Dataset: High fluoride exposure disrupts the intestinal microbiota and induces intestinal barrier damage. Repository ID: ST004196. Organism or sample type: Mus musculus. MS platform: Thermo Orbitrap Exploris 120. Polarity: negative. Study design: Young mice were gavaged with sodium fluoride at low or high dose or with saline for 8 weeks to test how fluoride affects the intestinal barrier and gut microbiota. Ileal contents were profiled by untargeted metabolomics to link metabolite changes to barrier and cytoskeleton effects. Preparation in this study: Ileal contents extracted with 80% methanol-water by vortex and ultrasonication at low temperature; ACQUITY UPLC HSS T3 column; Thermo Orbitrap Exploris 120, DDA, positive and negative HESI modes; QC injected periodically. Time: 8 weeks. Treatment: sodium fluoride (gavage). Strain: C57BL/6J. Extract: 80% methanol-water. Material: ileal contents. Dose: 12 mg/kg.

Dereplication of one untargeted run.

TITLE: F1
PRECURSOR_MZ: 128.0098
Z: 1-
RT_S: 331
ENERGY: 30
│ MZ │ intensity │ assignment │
│ 41.998 │ 454 │ CNO- (loss of C2H2N2O2) │
│ 44.998 │ 14 │  │
│ 84.939 │ 223 │  │
│ 85.004 │ 149 │ C2HN2O2- (loss of HNCO) │
│ 85.029 │ 36 │  │
│ 128.010 │ 1000 │ C3H2N3O3- precursor │
Assignment: The ion is C3H2N3O3-.

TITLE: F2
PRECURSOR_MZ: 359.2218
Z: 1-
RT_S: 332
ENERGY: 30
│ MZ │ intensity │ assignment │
│ 59.014 │ 668 │ C2H3O2- │
│ 69.035 │ 1000 │ C4H5O- │
│ 83.050 │ 271 │ C5H7O- │
│ 97.029 │ 288 │ C5H5O2- │
│ 109.065 │ 291 │ C7H9O- │
│ 111.081 │ 280 │ C7H11O- │
│ 113.061 │ 622 │ C6H9O2- │
│ 121.102 │ 389 │ C9H13- │
│ 123.082 │ 342 │ C8H11O- │
│ 135.081 │ 340 │ C9H11O- │
│ 135.118 │ 380 │ C10H15- │
│ 141.056 │ 355 │ C7H9O3- │
│ 161.134 │ 489 │ C12H17- (loss of C10H14O4) │
│ 169.087 │ 323 │ C9H13O3- (loss of C13H18O) │
Assignment: The ion is C22H31O4-.

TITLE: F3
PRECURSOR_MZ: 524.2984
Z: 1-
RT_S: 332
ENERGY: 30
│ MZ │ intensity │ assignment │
│ 78.959 │ 123 │ O3P- │
│ 152.995 │ 1000 │ C3H6O5P- │
│ 171.006 │ 40 │ C3H8O6P- │
│ 437.266 │ 518 │ C21H42O7P- (loss of C3H5NO2) │
Assignment: [M-H]- of LPS 18:0, C24H48NO9P; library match, given at the level the spectrum supports. Class: lysophosphatidylserine.
